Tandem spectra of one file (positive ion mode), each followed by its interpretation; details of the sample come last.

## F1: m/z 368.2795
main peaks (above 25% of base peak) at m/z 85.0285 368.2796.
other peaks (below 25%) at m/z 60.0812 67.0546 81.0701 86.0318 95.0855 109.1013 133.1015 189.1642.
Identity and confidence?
Level 3: CAR 14:2 | C21H37NO4 | [M+H]+. RT = 4.4 min.
Peak formulas, by exact mass: m/z 60.0812 C3H10N+; m/z 81.0701 C6H9+; m/z 85.0285 C4H5O2+; m/z 95.0855 C7H11+; m/z 189.1642 C14H21+ (C7H17NO4 lost); m/z 368.2796 precursor

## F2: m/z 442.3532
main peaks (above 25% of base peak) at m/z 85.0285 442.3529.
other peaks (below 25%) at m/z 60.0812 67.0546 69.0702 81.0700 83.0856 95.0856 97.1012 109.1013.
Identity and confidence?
Level 3: CAR 18:1;O | C25H47NO5 | [M+H]+. RT = 4.4 min.
Peak formulas, by exact mass: m/z 60.0812 C3H10N+; m/z 67.0546 C5H7+; m/z 69.0702 C5H9+; m/z 81.0700 C6H9+; m/z 83.0856 C6H11+; m/z 85.0285 C4H5O2+; m/z 95.0856 C7H11+; m/z 97.1012 C7H13+; m/z 109.1013 C8H13+; m/z 442.3529 precursor

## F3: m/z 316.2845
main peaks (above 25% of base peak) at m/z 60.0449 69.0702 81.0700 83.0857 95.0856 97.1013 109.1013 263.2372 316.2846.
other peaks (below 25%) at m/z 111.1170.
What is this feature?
The ion is C18H38NO3+. RT = 4.4 min.
Peak formulas, by exact mass: m/z 60.0449 C2H6NO+; m/z 69.0702 C5H9+; m/z 81.0700 C6H9+; m/z 83.0857 C6H11+; m/z 95.0856 C7H11+; m/z 97.1013 C7H13+; m/z 109.1013 C8H13+; m/z 111.1170 C8H15+; m/z 263.2372 C18H31O+ (2 H2O + NH3 lost); m/z 316.2846 precursor

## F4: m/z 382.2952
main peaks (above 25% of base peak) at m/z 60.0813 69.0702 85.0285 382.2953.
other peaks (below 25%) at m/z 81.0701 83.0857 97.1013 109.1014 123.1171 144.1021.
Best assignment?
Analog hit: CAR 18:2 | [M+H]+ | delta -42.0470 | -C3H6. Likely C22H39NO4, observed as [M+H]+. Reads as C3H6 fewer (shorter chain). Treat the relationship as a lead only. RT = 4.5 min.
Peak formulas, by exact mass: m/z 60.0813 C3H10N+; m/z 69.0702 C5H9+; m/z 81.0701 C6H9+; m/z 83.0857 C6H11+; m/z 85.0285 C4H5O2+; m/z 97.1013 C7H13+; m/z 109.1014 C8H13+; m/z 123.1171 C9H15+; m/z 144.1021 C7H14NO2+; m/z 382.2953 precursor

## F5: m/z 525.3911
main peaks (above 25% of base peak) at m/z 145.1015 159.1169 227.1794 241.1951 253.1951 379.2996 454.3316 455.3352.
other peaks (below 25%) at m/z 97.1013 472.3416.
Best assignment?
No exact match. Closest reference: trihydroxycholestanoic acid, CC(CCCC(C)C1CCC2C3C(O)CC4CC(O)CCC4(C)C3CC(O)C12C)C(=O)O ([M+NH4]+ 468.3684), shifted by +57.0215 (+C2H3NO). Ion C29H53N2O6+, neutral C29H49NO6. The link is tentative. RT = 4.5 min.
Peak formulas, by exact mass: m/z 97.1013 C7H13+; m/z 145.1015 C11H13+; m/z 159.1169 C12H15+; m/z 227.1794 C17H23+; m/z 241.1951 C18H25+; m/z 253.1951 C19H25+; m/z 379.2996 C27H39O+ (C2H14N2O5 lost); m/z 454.3316 C29H44NO3+ (H9NO3 lost); m/z 472.3416 C29H46NO4+ (2 H2O + NH3 lost)

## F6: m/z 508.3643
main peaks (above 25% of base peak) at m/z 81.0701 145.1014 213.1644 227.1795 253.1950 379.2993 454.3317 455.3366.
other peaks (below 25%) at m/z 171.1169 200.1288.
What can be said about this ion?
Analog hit: glycocholic acid | CC(CCC(=O)NCC(=O)O)C1CCC2C3C(O)CC4CC(O)CCC4(C)C3CC(O)C12C | [M+H]+ | delta +42.0470 | +C3H6. So [M+H]+ of C29H49NO6. Treat the relationship as a lead only. RT = 4.5 min.
Peak formulas, by exact mass: m/z 81.0701 C6H9+; m/z 145.1014 C11H13+; m/z 171.1169 C13H15+; m/z 200.1288 C10H18NO3+; m/z 213.1644 C16H21+; m/z 227.1795 C17H23+; m/z 253.1950 C19H25+; m/z 379.2993 C27H39O+ (C2H11NO5 lost); m/z 454.3317 C29H44NO3+ (3 H2O lost)

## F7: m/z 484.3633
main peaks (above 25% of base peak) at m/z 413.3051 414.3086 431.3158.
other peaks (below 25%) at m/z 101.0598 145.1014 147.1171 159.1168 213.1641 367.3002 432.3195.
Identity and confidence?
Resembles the [M+NH4]+ spectrum of trihydroxycholestanoic acid (CC(CCCC(C)C1CCC2C3C(O)CC4CC(O)CCC4(C)C3CC(O)C12C)C(=O)O, m/z 468.3684); the precursor differs by +O. Formula C27H46O6, [M+NH4]+. Most simply an extra oxygen (hydroxylated or oxidized form), position undetermined. The scaffold is a hypothesis. RT = 4.5 min.
Peak formulas, by exact mass: m/z 145.1014 C11H13+; m/z 147.1171 C11H15+; m/z 159.1168 C12H15+; m/z 213.1641 C16H21+; m/z 413.3051 C27H41O3+ (H9NO3 lost); m/z 431.3158 C27H43O4+ (2 H2O + NH3 lost)

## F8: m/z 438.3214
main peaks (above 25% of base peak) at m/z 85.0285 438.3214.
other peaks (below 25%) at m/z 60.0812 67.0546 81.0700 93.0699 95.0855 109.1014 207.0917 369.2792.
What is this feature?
CAR 18:3;O, C25H43NO5, [M+H]+; acylcarnitine by its class-specific fragments. Only the carbons, unsaturation and extra oxygens of the chain are known. RT = 4.5 min.
Peak formulas, by exact mass: m/z 60.0812 C3H10N+; m/z 67.0546 C5H7+; m/z 81.0700 C6H9+; m/z 85.0285 C4H5O2+; m/z 93.0699 C7H9+; m/z 95.0855 C7H11+; m/z 109.1014 C8H13+; m/z 438.3214 precursor

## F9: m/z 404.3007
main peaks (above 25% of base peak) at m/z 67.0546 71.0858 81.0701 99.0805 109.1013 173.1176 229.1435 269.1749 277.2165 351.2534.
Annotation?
Likely formula C21H38O6 ([M+NH4]+, ion C21H42NO6+). RT = 4.5 min.
Peak formulas, by exact mass: m/z 67.0546 C5H7+; m/z 71.0858 C5H11+; m/z 81.0701 C6H9+; m/z 99.0805 C6H11O+; m/z 109.1013 C8H13+; m/z 173.1176 C9H17O3+; m/z 229.1435 C12H21O4+ (C9H21NO2 lost); m/z 277.2165 C18H29O2+ (C3H13NO4 lost); m/z 351.2534 C21H35O4+ (2 H2O + NH3 lost)

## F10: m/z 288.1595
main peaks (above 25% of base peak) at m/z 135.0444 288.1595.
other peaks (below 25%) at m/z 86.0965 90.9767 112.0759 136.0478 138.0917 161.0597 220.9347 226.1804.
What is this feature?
[M+H]+ of Piperanine (C17H21NO3); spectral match. O=C(C=CCCc1ccc2c(c1)OCO2)N1CCCCC1. Compound class: Organoheterocyclic compounds > Benzodioxoles. RT = 4.5 min.
Peak formulas, by exact mass: m/z 86.0965 C5H12N+ from *N1CCCCC1; m/z 112.0759 C6H10NO+ from *C(=O)N1CCCCC1; m/z 135.0444 C8H7O2+ methylenedioxybenzyl or methoxybenzoyl; m/z 138.0917 C8H12NO+ from *C=CC(=O)N1CCCCC1; m/z 161.0597 C10H9O2+ (C7H13NO lost); m/z 288.1595 precursor

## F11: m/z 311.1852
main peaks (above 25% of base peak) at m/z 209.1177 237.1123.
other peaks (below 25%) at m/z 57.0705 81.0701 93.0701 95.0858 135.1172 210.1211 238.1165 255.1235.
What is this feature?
Ion formula probably C17H27O5+. RT = 4.6 min.
Peak formulas, by exact mass: m/z 57.0705 C4H9+; m/z 81.0701 C6H9+; m/z 93.0701 C7H9+; m/z 95.0858 C7H11+; m/z 135.1172 C10H15+ (C7H12O5 lost); m/z 209.1177 C12H17O3+ (C5H10O2 lost); m/z 237.1123 C13H17O4+ (C4H10O lost); m/z 255.1235 C13H19O5+ (C4H8 lost)

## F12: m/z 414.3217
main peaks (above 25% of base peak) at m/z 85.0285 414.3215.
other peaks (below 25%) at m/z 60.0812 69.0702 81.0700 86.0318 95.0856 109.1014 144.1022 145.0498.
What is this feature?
CAR 16:1;O, C23H43NO5, [M+H]+; acylcarnitine by its class-specific fragments. RT = 4.6 min.
Peak formulas, by exact mass: m/z 60.0812 C3H10N+; m/z 69.0702 C5H9+; m/z 81.0700 C6H9+; m/z 85.0285 C4H5O2+; m/z 95.0856 C7H11+; m/z 144.1022 C7H14NO2+; m/z 145.0498 C6H9O4+; m/z 414.3215 precursor

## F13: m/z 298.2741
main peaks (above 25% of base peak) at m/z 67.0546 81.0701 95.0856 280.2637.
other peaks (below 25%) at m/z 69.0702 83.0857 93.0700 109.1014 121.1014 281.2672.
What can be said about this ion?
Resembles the [M+H]+ spectrum of SPB 17:1;O2 (m/z 286.2741); the precursor differs by +C. Formula C18H35NO2, [M+H]+. The link is tentative. RT = 4.6 min.
Peak formulas, by exact mass: m/z 67.0546 C5H7+; m/z 69.0702 C5H9+; m/z 81.0701 C6H9+; m/z 83.0857 C6H11+; m/z 93.0700 C7H9+; m/z 95.0856 C7H11+; m/z 109.1014 C8H13+ (C10H23NO2 lost); m/z 121.1014 C9H13+ (C9H23NO2 lost); m/z 280.2637 C18H34NO+ (H2O lost)

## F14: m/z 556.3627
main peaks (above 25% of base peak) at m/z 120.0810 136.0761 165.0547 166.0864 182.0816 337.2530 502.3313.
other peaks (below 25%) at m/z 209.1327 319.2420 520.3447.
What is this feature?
Likely formula C33H49NO6 ([M+H]+, ion C33H50NO6+). Class: Steroids and steroid derivatives. RT = 4.6 min.
Peak formulas, by exact mass: m/z 120.0810 C8H10N+; m/z 136.0761 C8H10NO+; m/z 165.0547 C9H9O3+; m/z 166.0864 C9H12NO2+; m/z 182.0816 C9H12NO3+; m/z 209.1327 C16H17+; m/z 319.2420 C24H31+; m/z 337.2530 C24H33O+; m/z 502.3313 C33H44NO3+ (3 H2O lost)
Chance of each structure for C33H49NO6 [M+H]+: Phe-CA, CC(CCC(=O)NC(Cc1ccccc1)C(=O)O)C1CCC2C3C(O)CC4CC(O)CCC4(C)C3CC(O)C12C 26%; Tyr-HDCA, CC(CCC(=O)NC(Cc1ccc(O)cc1)C(=O)O)C1CCC2C3CC(O)C4CC(O)CCC4(C)C3CCC12C (in silico) 12%; none of these 62%

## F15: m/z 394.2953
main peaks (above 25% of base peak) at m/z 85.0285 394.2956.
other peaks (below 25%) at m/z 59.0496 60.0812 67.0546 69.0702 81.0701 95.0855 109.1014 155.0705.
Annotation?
The ion is C23H40NO4+. Class: Fatty Acyls. RT = 4.6 min.
Peak formulas, by exact mass: m/z 59.0496 C3H7O+; m/z 60.0812 C3H10N+; m/z 67.0546 C5H7+; m/z 69.0702 C5H9+; m/z 81.0701 C6H9+; m/z 85.0285 C4H5O2+; m/z 95.0855 C7H11+; m/z 109.1014 C8H13+; m/z 155.0705 C8H11O3+; m/z 394.2956 precursor

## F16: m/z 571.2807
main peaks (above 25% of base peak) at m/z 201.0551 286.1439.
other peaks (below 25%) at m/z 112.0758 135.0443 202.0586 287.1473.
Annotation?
The ion is C34H39N2O6+. Class: Benzodioxoles. RT = 4.6 min.
Peak formulas, by exact mass: m/z 135.0443 C8H7O2+; m/z 201.0551 C12H9O3+; m/z 286.1439 C17H20NO3+

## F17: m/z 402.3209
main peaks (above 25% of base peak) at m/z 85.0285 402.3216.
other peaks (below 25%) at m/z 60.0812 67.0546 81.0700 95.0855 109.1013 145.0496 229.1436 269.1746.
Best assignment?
acylcarnitine; CAR 15:0;O; C22H43NO5; [M+H]+. RT = 4.6 min.
Peak formulas, by exact mass: m/z 60.0812 C3H10N+; m/z 67.0546 C5H7+; m/z 81.0700 C6H9+; m/z 85.0285 C4H5O2+; m/z 95.0855 C7H11+; m/z 109.1013 C8H13+; m/z 145.0496 C6H9O4+; m/z 229.1436 C12H21O4+ (C10H23NO lost); m/z 402.3216 precursor

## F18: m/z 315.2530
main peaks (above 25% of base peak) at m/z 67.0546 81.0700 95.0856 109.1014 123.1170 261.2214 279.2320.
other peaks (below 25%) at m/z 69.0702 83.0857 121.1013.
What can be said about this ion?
Likely formula C18H34O4 ([M+H]+, ion C18H35O4+). RT = 4.7 min.
Peak formulas, by exact mass: m/z 67.0546 C5H7+; m/z 69.0702 C5H9+; m/z 81.0700 C6H9+; m/z 83.0857 C6H11+; m/z 95.0856 C7H11+; m/z 109.1014 C8H13+; m/z 121.1013 C9H13+ (C9H22O4 lost); m/z 123.1170 C9H15+ (C9H20O4 lost); m/z 261.2214 C18H29O+ (3 H2O lost); m/z 279.2320 C18H31O2+ (2 H2O lost)
Chance of each structure for C18H34O4 [M+H]+: 18-hydroxy-(9,10)-epoxy-octadecanoate, O=C(O)CCCCCCCC1OC1CCCCCCCCO 10%; none of these 90%

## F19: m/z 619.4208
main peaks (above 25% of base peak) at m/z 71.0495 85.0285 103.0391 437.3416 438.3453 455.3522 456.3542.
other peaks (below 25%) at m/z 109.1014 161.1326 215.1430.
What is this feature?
Likely formula C36H58O8 ([M+H]+, ion C36H59O8+). RT = 4.7 min.
Peak formulas, by exact mass: m/z 71.0495 C4H7O+; m/z 85.0285 C4H5O2+; m/z 103.0391 C4H7O3+; m/z 109.1014 C8H13+; m/z 161.1326 C12H17+; m/z 215.1430 C15H19O+; m/z 437.3416 C30H45O2+ (C6H14O6 lost); m/z 455.3522 C30H47O3+ (C6H12O5 lost)

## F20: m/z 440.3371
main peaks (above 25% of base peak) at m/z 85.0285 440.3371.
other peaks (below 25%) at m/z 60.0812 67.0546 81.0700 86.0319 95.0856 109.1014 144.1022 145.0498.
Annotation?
Level 3: CAR 18:2;O | C25H45NO5 | [M+H]+. RT = 4.7 min.
Peak formulas, by exact mass: m/z 60.0812 C3H10N+; m/z 67.0546 C5H7+; m/z 81.0700 C6H9+; m/z 85.0285 C4H5O2+; m/z 95.0856 C7H11+; m/z 144.1022 C7H14NO2+; m/z 145.0498 C6H9O4+; m/z 440.3371 precursor

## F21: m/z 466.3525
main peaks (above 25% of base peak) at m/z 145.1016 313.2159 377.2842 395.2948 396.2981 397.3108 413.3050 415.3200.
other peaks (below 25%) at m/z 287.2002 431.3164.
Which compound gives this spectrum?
Likely formula C27H44O5 ([M+NH4]+, ion C27H48NO5+). Class: Steroids and steroid derivatives. RT = 4.7 min.
Peak formulas, by exact mass: m/z 145.1016 C11H13+; m/z 377.2842 C27H37O+ (H11NO4 lost); m/z 395.2948 C27H39O2+ (H9NO3 lost); m/z 413.3050 C27H41O3+ (2 H2O + NH3 lost); m/z 431.3164 C27H43O4+ (H2O + NH3 lost)
Chance of each structure for C27H44O5 [M+NH4]+: 3alpha,12alpha-Dihydroxy-7-oxo-5beta-cholestan-26-oic acid, CC(CCCC(C)C1CCC2C3C(=O)CC4CC(O)CCC4(C)C3CC(O)C12C)C(=O)O 27%; C=CCC1CC(O)CC2CC(O)C3C(CC(O)C4(C)C(C(C)CCC(=O)O)CCC34)C12C 3%; none of these 70%

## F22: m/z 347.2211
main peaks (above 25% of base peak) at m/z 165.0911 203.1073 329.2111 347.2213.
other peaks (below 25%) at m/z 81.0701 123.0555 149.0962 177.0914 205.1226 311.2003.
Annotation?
The ion is C21H31O4+. RT = 4.8 min.
Peak formulas, by exact mass: m/z 81.0701 C6H9+; m/z 149.0962 C10H13O+ (C11H18O3 lost); m/z 165.0911 C10H13O2+ (C11H18O2 lost); m/z 177.0914 C11H13O2+ (C10H18O2 lost); m/z 203.1073 C13H15O2+ (C8H16O2 lost); m/z 205.1226 C13H17O2+ (C8H14O2 lost); m/z 311.2003 C21H27O2+ (2 H2O lost); m/z 329.2111 C21H29O3+ (H2O lost); m/z 347.2213 precursor

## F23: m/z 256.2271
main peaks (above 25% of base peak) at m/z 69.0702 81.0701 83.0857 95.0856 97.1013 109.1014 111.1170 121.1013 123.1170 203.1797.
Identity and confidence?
The ion is C15H30NO2+. RT = 4.8 min.
Peak formulas, by exact mass: m/z 69.0702 C5H9+ (C10H21NO2 lost); m/z 81.0701 C6H9+ (C9H21NO2 lost); m/z 83.0857 C6H11+ (C9H19NO2 lost); m/z 95.0856 C7H11+ (C8H19NO2 lost); m/z 97.1013 C7H13+ (C8H17NO2 lost); m/z 109.1014 C8H13+ (C7H17NO2 lost); m/z 111.1170 C8H15+ (C7H15NO2 lost); m/z 121.1013 C9H13+ (C6H17NO2 lost); m/z 123.1170 C9H15+ (C6H15NO2 lost); m/z 203.1797 C15H23+ (2 H2O + NH3 lost)

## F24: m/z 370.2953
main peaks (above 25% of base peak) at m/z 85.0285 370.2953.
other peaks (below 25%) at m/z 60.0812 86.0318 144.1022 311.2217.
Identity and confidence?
Lipid: CAR 14:1 (C21H39NO4, [M+H]+). RT = 4.8 min.
Peak formulas, by exact mass: m/z 60.0812 C3H10N+; m/z 85.0285 C4H5O2+; m/z 311.2217 C18H31O4+ (C3H9N lost); m/z 370.2953 precursor

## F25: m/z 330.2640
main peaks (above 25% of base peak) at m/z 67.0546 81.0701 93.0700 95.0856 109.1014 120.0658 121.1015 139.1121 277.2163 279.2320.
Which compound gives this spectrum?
The ion is C18H36NO4+. Class: Fatty Acyls. RT = 4.8 min.
Peak formulas, by exact mass: m/z 67.0546 C5H7+; m/z 81.0701 C6H9+; m/z 93.0700 C7H9+; m/z 95.0856 C7H11+; m/z 109.1014 C8H13+; m/z 121.1015 C9H13+; m/z 139.1121 C9H15O+ (C9H21NO3 lost); m/z 277.2163 C18H29O2+ (2 H2O + NH3 lost)

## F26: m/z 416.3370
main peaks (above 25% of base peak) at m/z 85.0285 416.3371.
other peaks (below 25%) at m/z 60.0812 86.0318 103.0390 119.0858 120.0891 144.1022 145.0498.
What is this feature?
Lipid: CAR 16:0;O (C23H45NO5, [M+H]+). RT = 4.8 min.
Peak formulas, by exact mass: m/z 60.0812 C3H10N+; m/z 85.0285 C4H5O2+; m/z 119.0858 C9H11+; m/z 145.0498 C6H9O4+; m/z 416.3371 precursor

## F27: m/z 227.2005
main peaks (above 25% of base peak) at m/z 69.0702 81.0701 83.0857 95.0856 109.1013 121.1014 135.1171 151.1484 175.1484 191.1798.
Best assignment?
Likely formula C14H26O2 ([M+H]+, ion C14H27O2+). RT = 4.9 min.
Peak formulas, by exact mass: m/z 69.0702 C5H9+ (C9H18O2 lost); m/z 81.0701 C6H9+ (C8H18O2 lost); m/z 83.0857 C6H11+ (C8H16O2 lost); m/z 95.0856 C7H11+ (C7H16O2 lost); m/z 109.1013 C8H13+ (C6H14O2 lost); m/z 121.1014 C9H13+ (C5H14O2 lost); m/z 151.1484 C11H19+ (C3H8O2 lost); m/z 175.1484 C13H19+ (CH8O2 lost); m/z 191.1798 C14H23+ (2 H2O lost)

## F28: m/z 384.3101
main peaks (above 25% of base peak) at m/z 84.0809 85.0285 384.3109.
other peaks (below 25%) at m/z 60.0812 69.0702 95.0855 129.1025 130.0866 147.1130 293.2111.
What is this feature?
Lipid: CAR 15:1 (C22H41NO4, [M+H]+). RT = 4.9 min.
Peak formulas, by exact mass: m/z 60.0812 C3H10N+; m/z 69.0702 C5H9+; m/z 84.0809 C5H10N+; m/z 85.0285 C4H5O2+; m/z 95.0855 C7H11+; m/z 130.0866 C6H12NO2+; m/z 384.3109 precursor

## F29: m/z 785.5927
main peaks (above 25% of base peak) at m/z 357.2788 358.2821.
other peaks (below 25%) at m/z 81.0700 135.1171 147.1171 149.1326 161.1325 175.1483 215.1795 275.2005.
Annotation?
The ion is C48H81O8+. Class: Steroids and steroid derivatives. RT = 4.9 min.
Peak formulas, by exact mass: m/z 81.0700 C6H9+; m/z 135.1171 C10H15+; m/z 147.1171 C11H15+; m/z 149.1326 C11H17+; m/z 161.1325 C12H17+; m/z 175.1483 C13H19+; m/z 215.1795 C16H23+; m/z 275.2005 C18H27O2+; m/z 357.2788 C24H37O2+
Chance of each structure for C24H40O4 [2M+H]+: Hyodeoxycholic acid, CC(CCC(=O)O)C1CCC2C3CC(O)C4CC(O)CCC4(C)C3CCC12C 30%; ChenoDeoxyCholic acid, CC(CCC(=O)O)C1CCC2C3C(O)CC4CC(O)CCC4(C)C3CCC12C 12%; CC(CCC(=O)O)C1CCC2C3CCC4CC(O)CCC4(C)C3C(O)CC12C 4%; none of these 54%

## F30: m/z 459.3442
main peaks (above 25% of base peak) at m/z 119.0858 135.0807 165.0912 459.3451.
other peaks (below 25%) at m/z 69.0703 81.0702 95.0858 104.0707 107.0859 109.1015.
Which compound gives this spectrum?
Likely formula C27H48O4 ([M+Na]+, ion C27H48NaO4+). Class: Steroids and steroid derivatives. This ion alone may not settle the call. RT = 4.9 min.
Peak formulas, by exact mass: m/z 69.0703 C5H9+; m/z 81.0702 C6H9+; m/z 95.0858 C7H11+; m/z 107.0859 C8H11+; m/z 109.1015 C8H13+; m/z 119.0858 C9H11+; m/z 135.0807 C9H11O+; m/z 165.0912 C10H13O2+; m/z 459.3451 precursor
